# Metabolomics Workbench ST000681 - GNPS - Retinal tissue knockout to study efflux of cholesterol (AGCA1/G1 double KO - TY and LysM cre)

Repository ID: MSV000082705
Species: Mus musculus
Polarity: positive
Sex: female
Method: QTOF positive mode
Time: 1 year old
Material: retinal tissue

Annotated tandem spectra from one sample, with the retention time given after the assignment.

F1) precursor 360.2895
High [over 20%]: m/z 131.0853 [C10H11+]	163.0746 [C10H11O2+]	312.3250	360.2894 [C23H38NO2+ precursor]
Mid [5 to 20%]: m/z 133.1008 [C10H13+]	145.1007 [C11H13+]	147.1163 [C11H15+]	159.1170 [C12H15+]	338.2193	338.3412
F2) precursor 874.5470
High [over 20%]: m/z 413.2664	597.4897 [C39H65O4+]	621.3054 [C29H50O12P+]	857.5193 [C45H78O13P+ loss of NH3]
Mid [5 to 20%]: m/z 301.1406 [C11H26O7P+]	313.2755 [C19H37O3+]	623.3215 [C29H52O12P+]	691.3922
Low [up to 5%]: m/z 565.2545
F3) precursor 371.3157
High [over 20%]: m/z 59.0618	111.0441 [C6H7O2+]	129.0538 [C6H9O3+]	147.0648 [C6H11O4+]	241.1792 [C14H25O3+]	259.1898 [C14H27O4+]	312.3263	325.3242	365.3073	371.3138 [C22H43O4+ precursor]
F4) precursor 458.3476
High [over 20%]: m/z 133.0844	315.1801 [C16H27O6+]	441.3214 [C25H45O6+ loss of NH3]	458.3489 [C25H48NO6+ precursor]
Mid [5 to 20%]: m/z 119.0859 [C9H11+]	121.0663	165.0879	209.1178 [C12H17O3+]	227.2019 [C14H27O2+]	247.2079
F5) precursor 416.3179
High [over 20%]: m/z 135.0802 [C9H11O+]	191.1425 [C13H19O+]	287.1656 [C18H23O3+]	343.2286 [C22H31O3+ loss of C4H11N]	416.3176 [C26H42NO3+ precursor]
Mid [5 to 20%]: m/z 119.0858 [C9H11+]	193.1217 [C12H17O2+]	247.2040	249.1801	399.3395
F6) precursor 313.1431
High [over 20%]: m/z 91.0548 [C7H7+]	149.0224 [C8H5O3+]
Mid [5 to 20%]: m/z 141.0703 [C11H9+]	142.0759	157.1007 [C12H13+]	205.0858 [C12H13O3+]	289.1458	289.1636	289.2112	313.1412 [C19H21O4+ precursor]
F7) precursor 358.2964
High [over 20%]: m/z 358.2955 [C20H40NO4+ precursor]
Mid [5 to 20%]: m/z 87.0445 [C4H7O2+]	298.2740 [C18H36NO2+ loss of C2H4O2]	341.0938
Low [up to 5%]: m/z 212.2376 [C14H30N+]	272.2583 [C16H34NO2+ loss of C4H6O2]	274.9738	292.9853	340.2921	341.3050
F8) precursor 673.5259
High [over 20%]: m/z 184.0717	198.0869	219.1747 [C15H23O+]	416.2578 [C21H39NO5P+]	444.4069	651.4501	673.5318 [C37H74N2O6P+ precursor]
Mid [5 to 20%]: m/z 311.2957 [C20H39O2+]	427.3793	655.5156 [C37H72N2O5P+ loss of H2O]
F9) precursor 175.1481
High [over 20%]: m/z 119.0848 [C9H11+ loss of C4H8]	133.1003 [C10H13+ loss of C3H6]	175.1473 [C13H19+ precursor]
Mid [5 to 20%]: m/z 115.0559	117.0687	129.0681	131.0855 [C10H11+ loss of C3H8]	145.0642	145.1014 [C11H13+ loss of C2H6]	147.1160 [C11H15+ loss of C2H4]
F10) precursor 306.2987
High [over 20%]: m/z 89.0600	107.0704 [C4H11O3+]	289.2747 [C17H37O3+ loss of NH3]	306.3023 [C17H40NO3+ precursor]
Mid [5 to 20%]: m/z 57.0718
Low [up to 5%]: m/z 71.0867	219.1767
F11) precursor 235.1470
High [over 20%]: m/z 179.1013	205.0995	220.1242 [C17H16+•]	235.1458 [C18H19+ precursor]
Mid [5 to 20%]: m/z 57.0700 [C4H9+]	57.0755	123.0403	177.0865	219.1076	220.1461
F12) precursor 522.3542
High [over 20%]: m/z 184.0727 [C5H15NO4P+]	459.2457	496.3406 [C24H51NO7P+ loss of C2H2]	518.3220	522.3553 [C26H53NO7P+ precursor]
Mid [5 to 20%]: m/z 381.3004 [C23H41O4+]	478.3286 [C24H49NO6P+ loss of C2H4O]	518.3701
Low [up to 5%]: m/z 313.2748 [C19H37O3+]	504.3499
F13) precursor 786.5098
High [over 20%]: m/z 601.5202 [C39H69O4+]	645.4882 [C43H65O4+]	754.5405	786.5121 [C45H73NO8P+ precursor]
Mid [5 to 20%]: m/z 184.0730 [C5H15NO4P+]	721.5848
F14) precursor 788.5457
High [over 20%]: m/z 599.5044 [C39H67O4+]	645.4896	786.5140	788.5372 [C42H79NO10P+ precursor]
Mid [5 to 20%]: m/z 313.2733 [C19H37O3+]	601.5201 [C39H69O4+]	647.4970	754.5417	771.5181 [C42H76O10P+ loss of NH3]

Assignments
F1 (360.2895): The ion is C23H38NO2+. Observed at 3.7 min.
F2 (874.5470): [M+NH4]+ of PI 36:5, C45H77O13P (rule-based lipid annotation). Observed at 4.9 min.
F3 (371.3157): The ion is C22H43O4+. Observed at 4.2 min.
F4 (458.3476): C25H48NO6+; most likely C25H44O6 as [M+NH4]+. No structure assigned. Likely class: Benzene and substituted derivatives. Observed at 1.4 min.
Ranked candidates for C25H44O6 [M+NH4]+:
- CCCCCCC(C)(C)c1ccc(OCCOCCOCCOCCOCCO)cc1 (50%)
- CCCCCCCCCc1ccc(OCCOCCOCCOCCOCCO)cc1 (6%)
- CCC(C)CCC(CC)c1ccc(OCCOCCOCCOCCOCCO)cc1 (4%)
- CCCCCC(C)(CC)c1ccc(OCCOCCOCCOCCOCCO)cc1 (4%)
- other (36%)
F5 (416.3179): The ion is C26H42NO3+. Likely class: Benzene and substituted derivatives. Observed at 4.3 min.
Ranked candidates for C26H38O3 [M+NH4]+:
- CC(C)(C)c1ccc(OCCCOCCCOc2ccc(C(C)(C)C)cc2)cc1 (in silico) (11%)
- other (89%)
F6 (313.1431): [M+H]+ of C19H20O4: Benzyl butyl phthalate, CCCCOC(=O)c1ccccc1C(=O)OCc1ccccc1, or an isomer much like it. Observed at 1.5 min.
Ranked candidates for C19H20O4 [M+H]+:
- Benzyl butyl phthalate, CCCCOC(=O)c1ccccc1C(=O)OCc1ccccc1 (43%)
- other (57%)
F7 (358.2964): The ion is C20H40NO4+. Observed at 2.8 min.
F8 (673.5259): Fragments are those of a sphingomyelin. Mass fits SM 32:2;O2, C37H73N2O6P, as [M+H]+. Observed at 4.5 min.
F9 (175.1481): The ion is C13H19+. Observed at 2.6 min.
F10 (306.2987): C17H40NO3+; most likely C17H36O3 as [M+NH4]+. No structure assigned. Likely class: Organooxygen compounds. Observed at 2.3 min.
Ranked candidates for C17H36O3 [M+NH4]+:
- 2-(2-tridecoxyethoxy)ethanol, CCCCCCCCCCCCCOCCOCCO (44%)
- 2-[2-(11-methyldodecoxy)ethoxy]ethanol, CC(C)CCCCCCCCCCOCCOCCO (3%)
- other (53%)
F11 (235.1470): The ion is C18H19+. May be an in-source fragment. Observed at 1.8 min.
F12 (522.3542): The ion is C26H53NO7P+. Likely class: Glycerophospholipids. Observed at 1.5 min.
F13 (786.5098): Level 4: C45H73NO8P+. Observed at 5.4 min.
F14 (788.5457): The ion is C42H79NO10P+. Likely class: Glycerophospholipids. Observed at 5.4 min.
